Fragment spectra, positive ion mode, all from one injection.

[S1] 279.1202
high (20-100%) at m/z 199.0964 [C10H15O4+ (C3H5NaO lost)]	279.1204 [C13H20NaO5+ precursor].
mid (5-20%) at m/z 95.0496 [C6H7O+]	97.0652 [C6H9O+]	99.0445 [C5H7O2+]	135.0806	149.0962	163.0753 [C10H11O2+]	181.0859 [C10H13O3+ (C3H7NaO2 lost)]	219.1012 [C13H15O3+ (H5NaO2 lost)]	233.1172	261.1117	261.1482.
low (0-5%) at m/z 101.0601 [C5H9O2+]	109.0651 [C7H9O+]	139.0753 [C8H11O2+]	151.0753 [C9H11O2+]	219.0564.
Call: Ion C13H20NaO5+, likely [M+Na]+ of C13H20O5; structure open. (p = 0.94). RT 309 s.

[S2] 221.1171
high (20-100%) at m/z 149.0234 [C8H5O3+ (C5H12 lost)]	149.0597 [C9H9O2+ (C4H8O lost)]	221.1169 [C13H17O3+ precursor].
mid (5-20%) at m/z 105.0703 [C8H9+]	119.0858 [C9H11+]	121.0650 [C8H9O+]	133.1013	147.0804 [C10H11O+ (C3H6O2 lost)]	147.1168 [C11H15+ (C2H2O3 lost)]	157.1011 [C12H13+ (CH2O2 + H2O lost)]	161.0598 [C10H9O2+ (C3H8O lost)]	161.0961 [C11H13O+ (C2H4O2 lost)]	165.0911 [C10H13O2+ (C3H4O lost)]	175.0756 [C11H11O2+ (C2H6O lost)]	175.1117 [C12H15O+ (CH2O2 lost)]	179.1066 [C11H15O2+ (C2H2O lost)]	203.0702	203.1066 [C13H15O2+ (H2O lost)].
Call: Ion formula C13H17O3+; adduct and structure open. (p = 0.99). RT 290 s.

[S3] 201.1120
high (20-100%) at m/z 95.0859 [C7H11+]	109.0650 [C7H9O+ (C3H8O3 lost)]	109.1014 [C8H13+ (C2H4O4 lost)]	119.0857 [C9H11+ (CH6O4 lost)]	123.0806	137.0961 [C9H13O+ (CH2O2 + H2O lost)]	141.0909 [C8H13O2+ (C2H4O2 lost)]	151.0753 [C9H11O2+ (CH6O2 lost)]	155.1066 [C9H15O2+ (CH2O2 lost)]	165.0909 [C10H13O2+ (2 H2O lost)]	183.1016 [C10H15O3+ (H2O lost)]	201.1119 [C10H17O4+ precursor].
mid (5-20%) at m/z 81.0704 [C6H9+]	91.0547 [C7H7+]	93.0703 [C7H9+]	113.0599 [C6H9O2+ (C4H8O2 lost)]	127.0754 [C7H11O2+ (C3H6O2 lost)]	169.0858 [C9H13O3+ (CH4O lost)].
Call: Ion formula C10H17O4+; adduct and structure open. (p = 1.00). RT 282 s.

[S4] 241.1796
high (20-100%) at m/z 95.0860 [C7H11+]	107.0858 [C8H11+]	109.1015 [C8H13+]	121.1013	161.1325 [C12H17+ (C2H8O3 lost)]	163.1481 [C12H19+ (C2H6O3 lost)]	205.1224	205.1586 [C14H21O+ (2 H2O lost)]	223.1337	223.1689 [C14H23O2+ (H2O lost)].
mid (5-20%) at m/z 81.0705 [C6H9+]	93.0703 [C7H9+]	97.0652 [C6H9O+]	123.1170 [C9H15+]	163.0753	181.0859	195.1014	223.0970.
Call: Ion formula C14H25O3+; adduct and structure open. (p = 0.99). RT 290 s.

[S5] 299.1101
high (20-100%) at m/z 195.0635 [C8H12NaO4+]	213.0733 [C8H14NaO5+ (C4H6O2 lost)]	299.1101 [C12H20NaO7+ precursor].
mid (5-20%) at m/z 99.0445 [C5H7O2+]	109.0651 [C7H9O+]	123.0806	203.1067	217.1224	221.1171	235.1328	245.1172	263.1277	281.1381.
low (0-5%) at m/z 107.0859 [C8H11+]	111.0444 [C6H7O2+]	119.0858 [C9H11+]	151.0754 [C9H11O2+]	165.0910 [C10H13O2+].
Call: Ion C12H20NaO7+, likely [M+Na]+ of C12H20O7; structure open. (p = 0.94). RT 294 s.
Ranked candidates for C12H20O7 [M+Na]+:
3R-[3R-(3R-Hydroxybutyryloxy)-butyryloxy)buteric acid, CC(O)CC(=O)OC(C)CC(=O)OC(C)CC(=O)O 49%
none of these 51%

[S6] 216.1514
high (20-100%) at m/z 134.0732 [C6H13ClN+ (C6H10 lost)]	216.1515 [C12H23ClN+ precursor].
mid (5-20%) at m/z 81.0705 [C6H9+]	83.0861 [C6H11+].
low (0-5%) at m/z 98.0969 [C6H12N+]	109.0651	114.0916	153.0909	181.1222	199.0966.
Call: Ion C12H23ClN+, likely [M+H]+ of C12H22ClN; structure open. (p = 0.97). RT 304 s.
Ranked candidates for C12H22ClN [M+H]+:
2-chloro-N-cyclohexylcyclohexan-1-amine, ClC1CCCCC1NC1CCCCC1 29%
4-chloro-N-cyclohexylcyclohexan-1-amine, ClC1CCC(NC2CCCCC2)CC1 4%
N-[(3-chlorocyclopentyl)methyl]cyclohexanamine, ClC1CCC(CNC2CCCCC2)C1 3%
none of these 64%

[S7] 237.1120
high (20-100%) at m/z 177.0910 [C11H13O2+ (C2H4O2 lost)]	191.1066 [C12H15O2+ (CH2O2 lost)]	219.1015 [C13H15O3+ (H2O lost)]	237.1102 [C13H17O4+ precursor].
mid (5-20%) at m/z 93.0704 [C7H9+]	95.0496 [C6H7O+]	99.0445	109.0651 [C7H9O+]	121.0650 [C8H9O+]	131.0856 [C10H11+]	135.0805	145.1012 [C11H13+ (C2H4O4 lost)]	149.0962	163.0754 [C10H11O2+ (C3H6O2 lost)]	163.1116 [C11H15O+ (C2H2O3 lost)]	173.0961 [C12H13O+ (CH2O2 + H2O lost)]	219.0664	219.1367.
Call: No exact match. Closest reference: artemisinin, CC1CCC2C(C)C(=O)OC3OC4(C)CCC1C32OO4 ([M+H-H2O]+ 265.1434), shifted by -28.0313 (-C2H4). That gives C13H17O4+. The formula is firmer than the structure. RT 280 s.

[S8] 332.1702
high (20-100%) at m/z 95.0496 [C6H7O+]	99.0445 [C5H7O2+]	109.0651 [C7H9O+]	113.0600 [C6H9O2+]	123.0806	139.0753 [C8H11O2+]	153.0546 [C8H9O3+]	169.0859 [C9H13O3+]	181.0859 [C10H13O3+]	191.1067 [C12H15O2+]	219.1017 [C13H15O3+]	237.1120 [C13H17O4+ (C2H9NO3 lost)]	255.1225 [C13H19O5+ (C2H7NO2 lost)]	261.1485	279.1231 [C15H19O5+ (2 H2O + NH3 lost)]	279.1590	297.1333 [C15H21O6+ (H2O + NH3 lost)]	297.1693.
Call: Ion C15H26NO7+, likely [M+NH4]+ of C15H22O7; structure open. (p = 0.97). RT 306 s.

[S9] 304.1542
high (20-100%) at m/z 182.1176 [C10H16NO2+]	304.1543 [C17H22NO4+ precursor].
mid (5-20%) at m/z 82.0657 [C5H8N+]	105.0338 [C7H5O+]	150.0913 [C9H12NO+]	233.1172	251.1277	269.1380.
low (0-5%) at m/z 191.1067	205.1223	209.1173	223.1327.
Call: Level 3: C17H21NO4 | [M+H]+ | Cocaine or isomer | COC(=O)C1C(OC(=O)c2ccccc2)CC2CCC1N2C. Belongs to Benzenoids > Benzene and substituted derivatives. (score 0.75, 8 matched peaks). RT 307 s.

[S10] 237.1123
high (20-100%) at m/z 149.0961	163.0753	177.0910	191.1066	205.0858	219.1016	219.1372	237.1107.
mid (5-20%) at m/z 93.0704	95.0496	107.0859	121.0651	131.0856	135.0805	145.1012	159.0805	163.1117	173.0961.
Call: Not annotated. RT 300 s.

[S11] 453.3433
high (20-100%) at m/z 100.1125 [C6H14N+]	209.1648 [C12H21N2O+]	210.1488 [C12H20NO2+]	435.3329 [C24H43N4O3+ (H2O lost)]	453.3434 [C24H45N4O4+ precursor].
mid (5-20%) at m/z 182.1540 [C11H20NO+]	182.1902 [C12H24N+]	226.1912 [C12H24N3O+]	336.2280 [C18H30N3O3+].
low (0-5%) at m/z 83.0861 [C6H11+]	111.0444 [C6H7O2+]	128.0708 [C6H10NO2+]	139.0865 [C7H11N2O+]	183.1937	227.1752 [C12H23N2O2+]	228.1593 [C12H22NO3+]	326.2798 [C18H36N3O2+]	417.3220 [C24H41N4O2+ (2 H2O lost)].
Call: Ion formula C24H45N4O4+; adduct and structure open. Class: Lactams. (p = 1.00). RT 284 s.

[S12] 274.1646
high (20-100%) at m/z 109.0651 [C7H9O+]	114.0916	133.1012	175.1118 [C12H15O+ (CH9NO4 lost)]	179.1066 [C11H15O2+ (C2H9NO3 lost)]	193.1224 [C12H17O2+ (CH7NO3 lost)]	197.1172 [C11H17O3+ (C2H7NO2 lost)]	203.1066 [C13H15O2+ (H9NO3 lost)]	221.1172 [C13H17O3+ (2 H2O + NH3 lost)]	239.1276 [C13H19O4+ (H2O + NH3 lost)]	257.1381 [C13H21O5+ (NH3 lost)].
mid (5-20%) at m/z 111.0443 [C6H7O2+]	111.0807 [C7H11O+]	113.0600 [C6H9O2+]	149.0598 [C9H9O2+]	161.0960 [C11H13O+]	165.0911 [C10H13O2+]	211.1329 [C12H19O3+ (CH5NO2 lost)].
Call: Ion formula C13H24NO5+; adduct and structure open. (p = 1.00). RT 285 s.

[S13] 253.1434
high (20-100%) at m/z 95.0496 [C6H7O+]	99.0445 [C5H7O2+]	107.0858 [C8H11+]	109.0651 [C7H9O+]	133.1012	135.0805	147.1168 [C11H15+]	175.1117 [C12H15O+ (C2H6O3 lost)]	177.0910 [C11H13O2+ (C3H8O2 lost)]	189.1274 [C13H17O+ (CH2O2 + H2O lost)]	193.0858	193.1223 [C12H17O2+ (C2H4O2 lost)]	207.1015 [C12H15O3+ (C2H6O lost)]	207.1378 [C13H19O2+ (CH2O2 lost)]	217.1222 [C14H17O2+ (2 H2O lost)]	235.0971	235.1327 [C14H19O3+ (H2O lost)]	253.1420 [C14H21O4+ precursor].
Call: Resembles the [M+H-H2O]+ spectrum of artemisinin (CC1CCC2C(C)C(=O)OC3OC4(C)CCC1C32OO4, m/z 265.1434); the precursor differs by -C. That gives C14H21O4+. The link is tentative. RT 306 s.

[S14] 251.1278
high (20-100%) at m/z 191.1066 [C12H15O2+ (C2H4O2 lost)]	205.1224 [C13H17O2+ (CH2O2 lost)]	233.1172 [C14H17O3+ (H2O lost)]	251.1266 [C14H19O4+ precursor].
mid (5-20%) at m/z 93.0704 [C7H9+]	105.0702 [C8H9+]	107.0859 [C8H11+]	109.0651 [C7H9O+]	137.0598 [C8H9O2+]	145.1012 [C11H13+]	149.0961	159.1167	163.1116 [C11H15O+ (C3H4O3 lost)]	173.0961 [C12H13O+ (C2H6O3 lost)]	187.1117 [C13H15O+ (CH2O2 + H2O lost)]	215.1067 [C14H15O2+ (2 H2O lost)]	233.0814	233.1540.
Call: Level 3: related to the [M+H-2H2O]+ ion of Dihydroartemisinin, CC1CCC2C(C)C(O)OC3OC4(C)CCC1C32OO4, with +O -CH2 (+1.9793 Da). Ion formula C14H19O4+. The link is tentative. RT 313 s.

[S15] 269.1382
high (20-100%) at m/z 93.0704 [C7H9+]	95.0860 [C7H11+]	99.0445 [C5H7O2+]	107.0859 [C8H11+]	109.0651 [C7H9O+]	123.0806	135.0806	145.1012 [C11H13+]	159.1169 [C12H15+]	163.1118 [C11H15O+]	165.0910 [C10H13O2+]	187.1117 [C13H15O+ (CH6O4 lost)]	191.1067 [C12H15O2+ (C2H6O3 lost)]	205.1224 [C13H17O2+ (CH2O2 + H2O lost)]	223.1327 [C13H19O3+ (CH2O2 lost)]	233.1173 [C14H17O3+ (2 H2O lost)]	251.1280 [C14H19O4+ (H2O lost)]	269.1367 [C14H21O5+ precursor].
Call: Ion C14H21O5+, likely [M+H]+ of C14H20O5; structure open. (p = 0.72). RT 285 s.

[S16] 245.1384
high (20-100%) at m/z 79.0548 [C6H7+]	81.0705 [C6H9+]	83.0861 [C6H11+]	93.0704 [C7H9+]	97.1017 [C7H13+]	107.0859 [C8H11+]	109.0652 [C7H9O+]	125.0963 [C8H13O+]	127.0755 [C7H11O2+]	163.1117 [C11H15O+ (CH6O4 lost)]	171.1017 [C9H15O3+ (C3H6O2 lost)]	181.1223 [C11H17O2+ (CH2O2 + H2O lost)]	189.1122 [C9H17O4+ (C3H4O lost)]	209.1173 [C12H17O3+ (2 H2O lost)]	210.1207	227.1277 [C12H19O4+ (H2O lost)]	228.1312	245.1381 [C12H21O5+ precursor].
Call: Ion formula C12H21O5+; adduct and structure open. (p = 0.99). RT 297 s.

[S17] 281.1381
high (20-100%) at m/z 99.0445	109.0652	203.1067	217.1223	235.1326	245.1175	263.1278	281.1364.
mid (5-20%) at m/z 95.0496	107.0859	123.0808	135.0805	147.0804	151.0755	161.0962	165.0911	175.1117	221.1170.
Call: Unassigned. RT 285 s.

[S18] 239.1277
high (20-100%) at m/z 107.0495	109.0651 [C7H9O+]	119.0858 [C9H11+]	121.0650 [C8H9O+]	123.0807	133.1013	149.0598	161.0961 [C11H13O+ (C2H6O3 lost)]	175.1118 [C12H15O+ (CH2O2 + H2O lost)]	179.1066 [C11H15O2+ (C2H4O2 lost)]	193.1224 [C12H17O2+ (CH2O2 lost)]	203.1066 [C13H15O2+ (2 H2O lost)]	221.1172 [C13H17O3+ (H2O lost)]	239.1256 [C13H19O4+ precursor].
mid (5-20%) at m/z 105.0703 [C8H9+]	111.0444	149.0235	165.0910 [C10H13O2+ (C3H6O2 lost)].
Call: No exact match. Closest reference: artemisinin, CC1CCC2C(C)C(=O)OC3OC4(C)CCC1C32OO4 ([M+H-H2O]+ 265.1434), shifted by -26.0157 (-C2H2). That gives C13H19O4+. Treat the relationship as a lead only. RT 292 s.

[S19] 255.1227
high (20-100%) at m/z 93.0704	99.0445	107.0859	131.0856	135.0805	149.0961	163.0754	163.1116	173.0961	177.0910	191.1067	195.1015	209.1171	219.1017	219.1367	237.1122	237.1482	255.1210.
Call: No annotation. RT 291 s.

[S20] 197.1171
high (20-100%) at m/z 107.0858 [C8H11+ (C3H6O3 lost)]	133.1012	135.1168 [C10H15+ (CH2O3 lost)]	161.0959 [C11H13O+ (2 H2O lost)]	179.1065 [C11H15O2+ (H2O lost)]	197.1178 [C11H17O3+ precursor].
mid (5-20%) at m/z 91.0546 [C7H7+]	93.0703 [C7H9+]	95.0496 [C6H7O+]	99.0444 [C5H7O2+ (C6H10O lost)]	105.0702 [C8H9+ (C3H8O3 lost)]	109.0650 [C7H9O+ (C4H8O2 lost)]	109.1014 [C8H13+ (C3H4O3 lost)]	119.0857 [C9H11+ (C2H6O3 lost)]	137.0597 [C8H9O2+ (C3H8O lost)]	137.0960 [C9H13O+ (C2H4O2 lost)]	151.0753 [C9H11O2+ (C2H6O lost)]	151.1116 [C10H15O+ (CH2O2 lost)].
Call: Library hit: Loliolide; C11H16O3; [M+H]+; CC1(C)CC(O)CC2(C)OC(=O)C=C12. Class: Benzofurans. RT 281 s.

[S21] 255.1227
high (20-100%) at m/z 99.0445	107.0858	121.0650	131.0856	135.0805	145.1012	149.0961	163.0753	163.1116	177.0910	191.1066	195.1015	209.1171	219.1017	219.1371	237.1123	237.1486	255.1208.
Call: No annotation. RT 297 s.

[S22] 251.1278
high (20-100%) at m/z 93.0704 [C7H9+]	109.0651 [C7H9O+]	123.0806	135.0805	145.1012 [C11H13+]	149.0962	159.1168 [C12H15+ (C2H4O4 lost)]	163.1117 [C11H15O+ (C3H4O3 lost)]	173.0960 [C12H13O+ (C2H6O3 lost)]	187.1117 [C13H15O+ (CH2O2 + H2O lost)]	191.1066 [C12H15O2+ (C2H4O2 lost)]	205.1223 [C13H17O2+ (CH2O2 lost)]	215.1066 [C14H15O2+ (2 H2O lost)]	233.1172 [C14H17O3+ (H2O lost)]	251.1272 [C14H19O4+ precursor].
mid (5-20%) at m/z 95.0860 [C7H11+]	131.0856 [C10H11+]	233.0816.
Call: Ion formula C14H19O4+; adduct and structure open. (p = 1.00). RT 289 s.

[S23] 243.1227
high (20-100%) at m/z 95.0860 [C7H11+]	105.0703 [C8H9+]	109.0651 [C7H9O+]	119.0858 [C9H11+]	123.0806	137.0961 [C9H13O+]	147.0804 [C10H11O+ (C2H8O4 lost)]	151.0754 [C9H11O2+ (C3H8O3 lost)]	161.0961 [C11H13O+ (CH6O4 lost)]	165.0910 [C10H13O2+ (C2H6O3 lost)]	169.0860 [C9H13O3+ (C3H6O2 lost)]	179.1067 [C11H15O2+ (CH2O2 + H2O lost)]	183.1017 [C10H15O3+ (C2H4O2 lost)]	193.0860 [C11H13O3+ (CH6O2 lost)]	197.1171 [C11H17O3+ (CH2O2 lost)]	207.1017 [C12H15O3+ (2 H2O lost)]	211.0965 [C11H15O4+ (CH4O lost)]	225.1122 [C12H17O4+ (H2O lost)].
Call: Ion C12H19O5+, likely [M+H]+ of C12H18O5; structure open. (p = 0.94). RT 307 s.

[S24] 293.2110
high (20-100%) at m/z 81.0705 [C6H9+]	93.0704 [C7H9+]	95.0497 [C6H7O+]	95.0860 [C7H11+]	107.0859 [C8H11+]	109.1015 [C8H13+]	119.0858 [C9H11+]	121.1014	123.1170 [C9H15+]	133.1013	135.1169 [C10H15+]	163.1481 [C12H19+]	275.1254	275.1986	293.2089 [C18H29O3+ precursor].
mid (5-20%) at m/z 105.0703 [C8H9+]	109.0652 [C7H9O+]	139.0753 [C8H11O2+].
Call: The ion is best explained as C18H29O3+. RT 310 s.

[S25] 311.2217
high (20-100%) at m/z 81.0705 [C6H9+]	93.0703 [C7H9+]	95.0860 [C7H11+]	107.0859 [C8H11+]	109.1015 [C8H13+]	119.0857 [C9H11+]	121.1014	123.1170 [C9H15+]	133.1012	135.1168 [C10H15+]	139.0753 [C8H11O2+]	161.1324 [C12H17+]	163.1481 [C12H19+]	175.1481 [C13H19+]	275.2003 [C18H27O2+ (2 H2O lost)]	293.1378	293.2107 [C18H29O3+ (H2O lost)].
mid (5-20%) at m/z 159.1167 [C12H15+].
Call: Ion formula C18H31O4+; adduct and structure open. (p = 0.99). RT 309 s.

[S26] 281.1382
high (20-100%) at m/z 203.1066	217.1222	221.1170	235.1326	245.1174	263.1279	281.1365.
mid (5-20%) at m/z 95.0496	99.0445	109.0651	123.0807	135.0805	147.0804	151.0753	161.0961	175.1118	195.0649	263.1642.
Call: Unassigned. RT 304 s.

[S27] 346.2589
high (20-100%) at m/z 95.0860 [C7H11+]	121.1014	123.1170 [C9H15+]	293.1382	293.2108 [C18H29O3+ (2 H2O + NH3 lost)].
mid (5-20%) at m/z 99.0445 [C5H7O2+]	107.0859 [C8H11+]	109.1015 [C8H13+]	133.1013	135.1169 [C10H15+]	139.0754 [C8H11O2+]	155.0703 [C8H11O3+]	163.1480 [C12H19+]	233.1172	275.1274	275.2003 [C18H27O2+ (H9NO3 lost)]	311.1483	311.2206.
Call: Ion C18H36NO5+, likely [M+NH4]+ of C18H32O5; structure open. (p = 0.98). RT 311 s.

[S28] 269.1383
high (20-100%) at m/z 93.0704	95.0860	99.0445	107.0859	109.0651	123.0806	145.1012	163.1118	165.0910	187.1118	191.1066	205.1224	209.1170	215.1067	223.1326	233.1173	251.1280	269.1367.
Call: No annotation. RT 292 s.

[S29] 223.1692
high (20-100%) at m/z 93.0704 [C7H9+]	95.0860 [C7H11+]	107.0859 [C8H11+]	109.1015 [C8H13+]	121.0650 [C8H9O+]	121.1014	145.1012 [C11H13+ (C3H10O2 lost)]	161.1325 [C12H17+ (C2H6O2 lost)]	163.0754	163.1117 [C11H15O+ (C3H8O lost)]	163.1481 [C12H19+ (C2H4O2 lost)]	177.0911	182.1904	205.0497	205.0859	205.1223	205.1586 [C14H21O+ (H2O lost)]	223.1678 [C14H23O2+ precursor].
Call: Ion formula C14H23O2+; adduct and structure open. (p = 1.00). RT 288 s.

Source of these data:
Species named by the depositors: Lingulodinium
Acquired on: Q Exactive
Run details: setting: coastal pier, red tide bloom; method: positive mode; material: sea spray aerosol (PPL extracted)
Project: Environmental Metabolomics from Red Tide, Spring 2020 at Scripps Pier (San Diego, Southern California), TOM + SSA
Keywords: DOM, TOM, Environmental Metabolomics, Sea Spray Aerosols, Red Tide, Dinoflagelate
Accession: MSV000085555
